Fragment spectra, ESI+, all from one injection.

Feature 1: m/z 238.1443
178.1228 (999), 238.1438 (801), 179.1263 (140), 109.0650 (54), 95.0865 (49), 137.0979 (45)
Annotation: The ion is C13H20NO3+. Estimated probability 1.00. It comes off at 4.0 min.
Peaks:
238.1438 = C13H20NO3+ precursor
178.1228 = C11H16NO+
109.0650 = C7H9O+
95.0865 = C7H11+

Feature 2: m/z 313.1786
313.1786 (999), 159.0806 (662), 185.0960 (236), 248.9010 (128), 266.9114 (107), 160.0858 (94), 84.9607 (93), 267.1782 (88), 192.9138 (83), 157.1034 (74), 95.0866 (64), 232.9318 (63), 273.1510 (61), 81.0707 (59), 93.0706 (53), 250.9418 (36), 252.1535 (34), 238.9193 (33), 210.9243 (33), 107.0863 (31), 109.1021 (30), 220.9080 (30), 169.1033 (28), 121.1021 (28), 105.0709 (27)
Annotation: The ion is C18H26NaO3+. Another ion of the same compound would help confirm this. Estimated probability 0.96. It comes off at 4.0 min.
Peaks:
313.1786 = C18H26NaO3+ precursor
185.0960 = C13H13O+
159.0806 = C11H11O+
121.1021 = C9H13+
109.1021 = C8H13+
107.0863 = C8H11+
105.0709 = C8H9+
95.0866 = C7H11+
93.0706 = C7H9+
81.0707 = C6H9+

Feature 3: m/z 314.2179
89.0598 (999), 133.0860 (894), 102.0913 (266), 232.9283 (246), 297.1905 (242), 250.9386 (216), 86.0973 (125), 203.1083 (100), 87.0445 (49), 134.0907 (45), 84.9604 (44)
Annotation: The ion is C13H32NO7+. Estimated probability 1.00. It comes off at 1.9 min.
Peaks:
297.1905 = C13H29O7+
133.0860 = C6H13O3+
89.0598 = C4H9O2+
87.0445 = C4H7O2+

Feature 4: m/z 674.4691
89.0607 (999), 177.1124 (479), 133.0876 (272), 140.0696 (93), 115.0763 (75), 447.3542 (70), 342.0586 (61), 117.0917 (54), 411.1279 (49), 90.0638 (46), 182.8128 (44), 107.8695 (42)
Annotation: The ion is C32H68NO13+. Estimated probability 0.97. It comes off at 4.1 min.
Peaks:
177.1124 = C8H17O4+
117.0917 = C6H13O2+
115.0763 = C6H11O2+
89.0607 = C4H9O2+

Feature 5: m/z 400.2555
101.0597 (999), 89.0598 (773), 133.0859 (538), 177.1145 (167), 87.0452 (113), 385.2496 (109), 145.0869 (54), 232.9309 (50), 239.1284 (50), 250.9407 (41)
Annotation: C17H38NO9+; most likely C17H34O9 as [M+NH4]+. No structure assigned. Estimated probability 0.96. It comes off at 2.1 min.
Candidates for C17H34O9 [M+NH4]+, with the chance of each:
OCCOCCOCCOCCOCCOCCOCCOCC1CO1 0.08
CCC(=O)OCCOCCOCCOCCOCCOCCOCCO (in silico) 0.06
CCOC(=O)CCOCCOCCOCCOCCOCCOCCO 0.04
O=CCCOCCOCCOCCOCCOCCOCCOCCO (in silico) 0.04
CC(=O)COCCOCCOCCOCCOCCOCCOCCO (in silico) 0.03
other 0.75
Peaks:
177.1145 = C11H15NO+•
145.0869 = C7H13O3+
133.0859 = C6H13O3+
101.0597 = C5H9O2+
89.0598 = C4H9O2+

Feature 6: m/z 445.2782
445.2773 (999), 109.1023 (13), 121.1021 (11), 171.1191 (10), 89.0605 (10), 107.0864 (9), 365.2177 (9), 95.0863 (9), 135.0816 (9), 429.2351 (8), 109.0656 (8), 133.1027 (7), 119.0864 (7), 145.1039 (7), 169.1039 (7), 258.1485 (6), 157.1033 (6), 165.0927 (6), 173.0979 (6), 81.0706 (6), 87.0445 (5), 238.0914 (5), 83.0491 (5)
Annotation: C21H42NaO8+; most likely C21H42O8 as [M+Na]+. No structure assigned. Another ion of the same compound would help confirm this. Estimated probability 0.92. It comes off at 3.6 min.
Peaks:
445.2773 = C21H42NaO8+ precursor
365.2177 = C17H33O8+
121.1021 = C9H13+
119.0864 = C9H11+
109.1023 = C8H13+
109.0656 = C7H9O+
107.0864 = C8H11+
95.0863 = C7H11+
89.0605 = C4H9O2+
87.0445 = C4H7O2+
83.0491 = C5H7O+
81.0706 = C6H9+

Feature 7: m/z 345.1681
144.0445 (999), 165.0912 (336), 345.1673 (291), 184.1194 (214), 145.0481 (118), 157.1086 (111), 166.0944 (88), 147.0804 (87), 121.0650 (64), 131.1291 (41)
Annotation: C16H21N6O3+; most likely C16H20N6O3 as [M+H]+. No structure assigned. Class: Indoles and derivatives. Estimated probability 0.96. It comes off at 2.1 min.
Candidates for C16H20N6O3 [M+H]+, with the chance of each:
N=C(NO)C(=N)NCCCCNC(=O)C(=O)c1c[nH]c2ccccc12 (in silico) 0.13
N=C(N)NCCCCNC(=O)C(=NO)C(=O)c1c[nH]c2ccccc12 (in silico) 0.06
other 0.81
Peaks:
345.1673 = C16H21N6O3+ precursor
184.1194 = C7H14N5O+
165.0912 = C10H13O2+
157.1086 = C6H13N4O+
147.0804 = C10H11O+
144.0445 = C9H6NO+
131.1291 = C5H15N4+
121.0650 = C8H9O+

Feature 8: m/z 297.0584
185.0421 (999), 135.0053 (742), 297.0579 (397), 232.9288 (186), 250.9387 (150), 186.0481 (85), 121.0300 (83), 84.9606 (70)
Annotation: C11H14NaO8+; most likely C11H14O8 as [M+Na]+. No structure assigned. Estimated probability 0.99. It comes off at 0.5 min.
Candidates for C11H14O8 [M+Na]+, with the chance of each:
Erigeroside, O=c1ccocc1OC1OC(CO)C(O)C(O)C1O 0.14
O=C(OC1OC(CO)C(O)C(O)C1O)c1ccco1 (in silico) 0.06
other 0.80
Peaks:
297.0579 = C11H14NaO8+ precursor
185.0421 = C6H10NaO5+
135.0053 = C5H4NaO3+

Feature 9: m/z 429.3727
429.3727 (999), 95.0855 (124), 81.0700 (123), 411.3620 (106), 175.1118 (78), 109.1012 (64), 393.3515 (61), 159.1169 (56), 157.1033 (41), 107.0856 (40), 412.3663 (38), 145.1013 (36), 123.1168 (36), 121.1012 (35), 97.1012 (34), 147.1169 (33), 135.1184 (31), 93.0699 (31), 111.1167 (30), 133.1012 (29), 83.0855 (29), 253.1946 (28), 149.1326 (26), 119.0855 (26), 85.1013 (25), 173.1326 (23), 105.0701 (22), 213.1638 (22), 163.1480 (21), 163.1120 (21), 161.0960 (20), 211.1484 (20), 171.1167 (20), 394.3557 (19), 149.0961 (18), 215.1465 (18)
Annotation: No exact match. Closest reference: 7-Oxocholesterol, CC(C)CCCC(C)C1CCC2C3C(=O)C=C4CC(O)CCC4(C)C3CCC12C ([M+H]+ 401.3414), shifted by +28.0313 (+C2H4). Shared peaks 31, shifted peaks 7. So [M+H]+ of C29H48O2. Treat the relationship as a lead only. It comes off at 6.4 min.
Peaks:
429.3727 = C29H49O2+ precursor
411.3620 = C29H47O+
393.3515 = C29H45+
213.1638 = C16H21+
211.1484 = C16H19+
175.1118 = C12H15O+
173.1326 = C13H17+
171.1167 = C13H15+
163.1480 = C12H19+
163.1120 = C11H15O+
161.0960 = C11H13O+
159.1169 = C12H15+
149.1326 = C11H17+
149.0961 = C10H13O+
147.1169 = C11H15+
145.1013 = C11H13+
133.1012 = C10H13+
123.1168 = C9H15+
121.1012 = C9H13+
119.0855 = C9H11+
111.1167 = C8H15+
109.1012 = C8H13+
107.0856 = C8H11+
105.0701 = C8H9+
97.1012 = C7H13+
95.0855 = C7H11+
93.0699 = C7H9+
85.1013 = C6H13+
83.0855 = C6H11+
81.0700 = C6H9+

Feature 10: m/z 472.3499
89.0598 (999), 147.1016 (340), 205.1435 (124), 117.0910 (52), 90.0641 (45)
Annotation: C22H50NO9+; most likely C22H46O9 as [M+NH4]+. No structure assigned. Estimated probability 0.95. It comes off at 3.3 min.
Peaks:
205.1435 = C10H21O4+
147.1016 = C7H15O3+
117.0910 = C6H13O2+
89.0598 = C4H9O2+

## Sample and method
Organism: Zea mays
MS platform: Q-Exactive
Preparation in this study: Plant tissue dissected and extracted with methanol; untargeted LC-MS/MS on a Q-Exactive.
Treatment: untreated control
Material: corn plant tissue
Extract: methanol
Title: Corn-Bacillus Interaction V
